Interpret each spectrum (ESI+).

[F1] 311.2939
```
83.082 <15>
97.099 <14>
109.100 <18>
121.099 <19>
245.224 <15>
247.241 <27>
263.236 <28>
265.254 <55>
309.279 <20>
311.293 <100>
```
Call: [M+H]+ of FA 18:1 ethyl ester, C20H38O2. Eluted at 1.3 min.
Assigned peaks: 109.100 = C8H13+ | 121.099 = C9H13+ (C11H26O2 lost) | 245.224 = C18H29+ (C2H10O2 lost) | 247.241 = C18H31+ (C2H8O2 lost) | 263.236 = C18H31O+ (C2H8O lost) | 265.254 = C18H33O+ (C2H6O lost) | 311.293 = C20H39O2+ (precursor)

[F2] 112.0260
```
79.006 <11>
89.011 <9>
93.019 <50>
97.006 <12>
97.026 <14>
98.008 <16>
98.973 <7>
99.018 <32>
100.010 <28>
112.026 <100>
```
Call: Unassigned. Eluted at 5.5 min.

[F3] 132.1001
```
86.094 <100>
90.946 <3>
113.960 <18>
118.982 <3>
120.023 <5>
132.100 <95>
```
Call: Unassigned. Eluted at 5.5 min.

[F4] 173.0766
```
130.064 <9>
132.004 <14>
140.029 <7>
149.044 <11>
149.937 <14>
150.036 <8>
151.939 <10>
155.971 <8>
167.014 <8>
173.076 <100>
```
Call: Not annotated. Eluted at 5.8 min.

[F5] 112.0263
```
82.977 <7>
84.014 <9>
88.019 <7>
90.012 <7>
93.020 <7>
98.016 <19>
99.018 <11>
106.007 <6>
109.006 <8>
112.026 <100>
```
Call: Not annotated. Eluted at 6.0 min.

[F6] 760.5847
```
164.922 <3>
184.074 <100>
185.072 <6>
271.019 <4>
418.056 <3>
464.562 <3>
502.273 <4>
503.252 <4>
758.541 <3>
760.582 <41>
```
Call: [M+H]+ of PC 34:1, C42H82NO8P (rule-based lipid annotation). Sum composition; the individual chains are not resolved. Eluted at 7.3 min.
Assigned peaks: 184.074 = C5H15NO4P+ | 760.582 = C42H83NO8P+ (precursor)

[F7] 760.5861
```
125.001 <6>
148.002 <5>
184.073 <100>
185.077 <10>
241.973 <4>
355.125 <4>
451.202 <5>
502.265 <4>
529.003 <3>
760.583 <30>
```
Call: Level 3: PC 34:1 | C42H82NO8P | [M+H]+. Eluted at 7.4 min.
Assigned peaks: 125.001 = C2H6O4P+ | 184.073 = C5H15NO4P+ | 760.583 = C42H83NO8P+ (precursor)

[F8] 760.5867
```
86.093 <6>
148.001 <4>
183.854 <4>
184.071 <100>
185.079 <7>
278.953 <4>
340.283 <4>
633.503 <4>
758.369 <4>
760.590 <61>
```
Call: PC 34:1, C42H82NO8P, [M+H]+; phosphatidylcholine by its class-specific fragments. Sum composition; the individual chains are not resolved. Eluted at 7.4 min.
Assigned peaks: 184.071 = C5H15NO4P+ | 185.079 = C9H13O4+ | 340.283 = C20H38NO3+ | 760.590 = C42H83NO8P+ (precursor)

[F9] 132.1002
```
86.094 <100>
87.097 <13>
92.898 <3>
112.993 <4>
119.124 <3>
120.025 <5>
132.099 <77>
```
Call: Not annotated. Eluted at 7.4 min.

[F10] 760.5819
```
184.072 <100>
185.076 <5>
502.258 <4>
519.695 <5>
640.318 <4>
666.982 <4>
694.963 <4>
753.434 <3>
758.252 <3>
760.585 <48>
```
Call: phosphatidylcholine; PC 34:1; C42H82NO8P; [M+H]+. Sum composition; the individual chains are not resolved. Eluted at 7.5 min.
Assigned peaks: 184.072 = C5H15NO4P+ | 760.585 = C42H83NO8P+ (precursor)

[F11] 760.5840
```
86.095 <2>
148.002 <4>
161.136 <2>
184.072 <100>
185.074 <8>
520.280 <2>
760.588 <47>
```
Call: Lipid: PC 34:1 (C42H82NO8P, [M+H]+). Sum composition; the individual chains are not resolved. Eluted at 7.9 min.
Assigned peaks: 184.072 = C5H15NO4P+ | 760.588 = C42H83NO8P+ (precursor)

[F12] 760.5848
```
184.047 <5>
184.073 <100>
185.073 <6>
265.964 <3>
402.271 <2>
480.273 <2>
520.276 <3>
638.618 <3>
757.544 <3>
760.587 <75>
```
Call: Fragments are those of a phosphatidylcholine. Mass fits PC 34:1, C42H82NO8P, as [M+H]+. Eluted at 7.9 min.
Assigned peaks: 184.073 = C5H15NO4P+ | 760.587 = C42H83NO8P+ (precursor)

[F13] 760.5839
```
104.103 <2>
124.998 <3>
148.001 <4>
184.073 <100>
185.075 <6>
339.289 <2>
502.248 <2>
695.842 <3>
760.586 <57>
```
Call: Fragments are those of a phosphatidylcholine. Mass fits PC 34:1, C42H82NO8P, as [M+H]+. Eluted at 7.9 min.
Assigned peaks: 184.073 = C5H15NO4P+ | 760.586 = C42H83NO8P+ (precursor)

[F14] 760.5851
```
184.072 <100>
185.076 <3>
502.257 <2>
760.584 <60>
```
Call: Level 3: PC 34:1 | C42H82NO8P | [M+H]+. Eluted at 8.0 min.
Assigned peaks: 184.072 = C5H15NO4P+ | 760.584 = C42H83NO8P+ (precursor)

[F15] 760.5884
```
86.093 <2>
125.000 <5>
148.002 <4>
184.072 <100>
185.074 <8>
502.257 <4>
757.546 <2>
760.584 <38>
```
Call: [M+H]+ of PC 34:1, C42H82NO8P (rule-based lipid annotation). Eluted at 8.0 min.
Assigned peaks: 125.000 = C2H6O4P+ | 184.072 = C5H15NO4P+ | 760.584 = C42H83NO8P+ (precursor)

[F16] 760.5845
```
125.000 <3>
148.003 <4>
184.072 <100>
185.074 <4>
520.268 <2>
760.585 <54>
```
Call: Fragments are those of a phosphatidylcholine. Mass fits PC 34:1, C42H82NO8P, as [M+H]+. Eluted at 8.4 min.
Assigned peaks: 184.072 = C5H15NO4P+ | 760.585 = C42H83NO8P+ (precursor)

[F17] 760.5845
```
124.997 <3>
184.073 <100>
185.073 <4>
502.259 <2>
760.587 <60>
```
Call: phosphatidylcholine; PC 34:1; C42H82NO8P; [M+H]+. Sum composition; the individual chains are not resolved. Eluted at 8.5 min.
Assigned peaks: 184.073 = C5H15NO4P+ | 760.587 = C42H83NO8P+ (precursor)

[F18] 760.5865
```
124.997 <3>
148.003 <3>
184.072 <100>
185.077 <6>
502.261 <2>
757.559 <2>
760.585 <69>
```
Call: Lipid: PC 34:1 (C42H82NO8P, [M+H]+). Sum composition; the individual chains are not resolved. Eluted at 8.5 min.
Assigned peaks: 184.072 = C5H15NO4P+ | 760.585 = C42H83NO8P+ (precursor)

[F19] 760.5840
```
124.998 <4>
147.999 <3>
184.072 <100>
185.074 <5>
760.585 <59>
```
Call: Level 3: PC 34:1 | C42H82NO8P | [M+H]+. Only the total of carbons and double bonds is known. Eluted at 8.5 min.
Assigned peaks: 184.072 = C5H15NO4P+ | 760.585 = C42H83NO8P+ (precursor)

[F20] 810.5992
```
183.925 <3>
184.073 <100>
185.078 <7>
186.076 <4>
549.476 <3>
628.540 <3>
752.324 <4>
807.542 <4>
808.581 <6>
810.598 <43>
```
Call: PC 38:4, C46H84NO8P, [M+H]+; phosphatidylcholine by its class-specific fragments. Eluted at 8.9 min.
Assigned peaks: 184.073 = C5H15NO4P+ | 810.598 = C46H85NO8P+ (precursor)

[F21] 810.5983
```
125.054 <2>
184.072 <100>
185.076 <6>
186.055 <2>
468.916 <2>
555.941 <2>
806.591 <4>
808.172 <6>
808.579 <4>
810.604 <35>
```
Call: Fragments are those of a phosphatidylcholine. Mass fits PC 38:4, C46H84NO8P, as [M+H]+. Eluted at 8.9 min.
Assigned peaks: 184.072 = C5H15NO4P+ | 810.604 = C46H85NO8P+ (precursor)

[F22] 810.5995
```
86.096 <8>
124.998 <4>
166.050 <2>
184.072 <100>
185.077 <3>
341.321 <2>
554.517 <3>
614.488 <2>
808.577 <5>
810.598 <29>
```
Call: [M+H]+ of PC 38:4, C46H84NO8P (rule-based lipid annotation). Sum composition; the individual chains are not resolved. Eluted at 9.0 min.
Assigned peaks: 86.096 = C5H12N+ | 184.072 = C5H15NO4P+ | 810.598 = C46H85NO8P+ (precursor)

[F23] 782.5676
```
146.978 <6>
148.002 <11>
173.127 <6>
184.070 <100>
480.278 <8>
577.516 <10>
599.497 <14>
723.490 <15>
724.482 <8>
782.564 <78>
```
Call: The ion is C42H82NNaO8P+. Likely class: Glycerophospholipids. Another ion of the same compound would help confirm this. Eluted at 9.0 min.
Assigned peaks: 723.490 = C39H73NaO8P+ (C3H9N lost) | 724.482 = C38H72NNaO8P+ (C4H10 lost)

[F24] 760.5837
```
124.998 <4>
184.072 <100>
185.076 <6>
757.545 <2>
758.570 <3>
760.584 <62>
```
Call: [M+H]+ of PC 34:1, C42H82NO8P (rule-based lipid annotation). Eluted at 9.0 min.
Assigned peaks: 124.998 = C2H6O4P+ | 184.072 = C5H15NO4P+ | 760.584 = C42H83NO8P+ (precursor)

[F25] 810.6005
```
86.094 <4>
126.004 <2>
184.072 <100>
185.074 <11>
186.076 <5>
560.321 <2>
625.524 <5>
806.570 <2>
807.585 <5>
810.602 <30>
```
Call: Fragments are those of a phosphatidylcholine. Mass fits PC 38:4, C46H84NO8P, as [M+H]+. Only the total of carbons and double bonds is known. Eluted at 9.1 min.
Assigned peaks: 184.072 = C5H15NO4P+ | 625.524 = C41H69O4+ (C5H16NO4P lost) | 810.602 = C46H85NO8P+ (precursor)

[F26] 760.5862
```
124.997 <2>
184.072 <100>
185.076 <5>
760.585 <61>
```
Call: Lipid: PC 34:1 (C42H82NO8P, [M+H]+). Eluted at 9.1 min.
Assigned peaks: 184.072 = C5H15NO4P+ | 760.585 = C42H83NO8P+ (precursor)

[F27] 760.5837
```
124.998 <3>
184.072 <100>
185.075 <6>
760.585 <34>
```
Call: [M+H]+ of PC 34:1, C42H82NO8P (rule-based lipid annotation). Only the total of carbons and double bonds is known. Eluted at 9.1 min.
Assigned peaks: 184.072 = C5H15NO4P+ | 760.585 = C42H83NO8P+ (precursor)

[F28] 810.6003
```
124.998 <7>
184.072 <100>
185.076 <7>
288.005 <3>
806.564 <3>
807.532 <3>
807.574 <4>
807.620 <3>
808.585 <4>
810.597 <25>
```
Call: Fragments are those of a phosphatidylcholine. Mass fits PC 38:4, C46H84NO8P, as [M+H]+. Only the total of carbons and double bonds is known. Eluted at 9.1 min.
Assigned peaks: 184.072 = C5H15NO4P+ | 810.597 = C46H85NO8P+ (precursor)

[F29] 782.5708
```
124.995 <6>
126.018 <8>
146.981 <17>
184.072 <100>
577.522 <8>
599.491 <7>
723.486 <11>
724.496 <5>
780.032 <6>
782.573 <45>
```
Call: The ion is C42H82NNaO8P+. Likely class: Glycerophospholipids. Another ion of the same compound would help confirm this. Eluted at 9.1 min.
Assigned peaks: 146.981 = C2H5NaO4P+ | 723.486 = C39H73NaO8P+ (C3H9N lost) | 724.496 = C38H72NNaO8P+ (C4H10 lost) | 782.573 = C42H82NNaO8P+ (precursor)

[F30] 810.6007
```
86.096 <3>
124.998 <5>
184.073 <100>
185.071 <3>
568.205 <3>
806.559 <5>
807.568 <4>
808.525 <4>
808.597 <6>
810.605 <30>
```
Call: Ion C46H85NO8P+, likely [M+H]+ of C46H84NO8P; structure open. Likely class: Glycerophospholipids. Eluted at 9.1 min.
Assigned peaks: 124.998 = C2H6O4P+ | 184.073 = C5H15NO4P+ | 810.605 = C46H85NO8P+ (precursor)

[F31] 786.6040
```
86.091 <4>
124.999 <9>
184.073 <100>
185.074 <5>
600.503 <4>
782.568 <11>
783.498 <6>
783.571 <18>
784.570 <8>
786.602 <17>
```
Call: The ion is C44H85NO8P+. Likely class: Glycerophospholipids. Eluted at 9.1 min.
Assigned peaks: 124.999 = C2H6O4P+ | 184.073 = C5H15NO4P+ | 786.602 = C44H85NO8P+ (precursor)

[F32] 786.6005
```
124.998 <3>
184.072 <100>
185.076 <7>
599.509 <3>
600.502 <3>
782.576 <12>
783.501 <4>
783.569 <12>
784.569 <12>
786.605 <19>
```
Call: The ion is C44H85NO8P+. Likely class: Glycerophospholipids. Eluted at 9.2 min.
Assigned peaks: 184.072 = C5H15NO4P+ | 786.605 = C44H85NO8P+ (precursor)

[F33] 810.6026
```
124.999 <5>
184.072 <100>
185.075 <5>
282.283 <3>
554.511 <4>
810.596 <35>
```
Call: Lipid: PC 38:4 (C46H84NO8P, [M+H]+). Eluted at 9.2 min.
Assigned peaks: 124.999 = C2H6O4P+ | 184.072 = C5H15NO4P+ | 810.596 = C46H85NO8P+ (precursor)

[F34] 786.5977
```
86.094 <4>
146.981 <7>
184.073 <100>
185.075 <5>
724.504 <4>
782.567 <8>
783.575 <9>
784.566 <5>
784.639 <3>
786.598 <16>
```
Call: The ion is C44H85NO8P+. Likely class: Glycerophospholipids. Eluted at 9.3 min.
Assigned peaks: 184.073 = C5H15NO4P+ | 786.598 = C44H85NO8P+ (precursor)

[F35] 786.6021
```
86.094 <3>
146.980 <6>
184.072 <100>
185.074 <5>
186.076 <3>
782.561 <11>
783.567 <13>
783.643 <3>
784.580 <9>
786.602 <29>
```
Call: The ion is C44H85NO8P+. Likely class: Glycerophospholipids. Eluted at 9.4 min.
Assigned peaks: 184.072 = C5H15NO4P+ | 786.602 = C44H85NO8P+ (precursor)

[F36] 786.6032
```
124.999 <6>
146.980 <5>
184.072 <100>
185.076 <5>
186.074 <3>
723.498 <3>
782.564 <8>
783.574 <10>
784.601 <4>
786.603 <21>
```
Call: The ion is C44H85NO8P+. Likely class: Glycerophospholipids. Eluted at 9.5 min.
Assigned peaks: 124.999 = C2H6O4P+ | 184.072 = C5H15NO4P+ | 786.603 = C44H85NO8P+ (precursor)

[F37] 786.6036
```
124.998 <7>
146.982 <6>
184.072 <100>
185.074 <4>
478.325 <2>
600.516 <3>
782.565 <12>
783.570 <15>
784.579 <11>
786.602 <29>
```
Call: The ion is C44H85NO8P+. Likely class: Glycerophospholipids. Eluted at 9.5 min.
Assigned peaks: 184.072 = C5H15NO4P+ | 786.602 = C44H85NO8P+ (precursor)

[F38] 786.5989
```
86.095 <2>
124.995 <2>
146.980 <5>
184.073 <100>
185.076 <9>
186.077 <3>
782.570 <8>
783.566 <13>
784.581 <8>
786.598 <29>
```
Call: The ion is C44H85NO8P+. Likely class: Glycerophospholipids. Eluted at 9.6 min.
Assigned peaks: 184.073 = C5H15NO4P+ | 786.598 = C44H85NO8P+ (precursor)

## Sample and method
Mass spectrometer: maXis
Method: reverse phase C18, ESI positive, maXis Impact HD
Run type: blank
Dataset: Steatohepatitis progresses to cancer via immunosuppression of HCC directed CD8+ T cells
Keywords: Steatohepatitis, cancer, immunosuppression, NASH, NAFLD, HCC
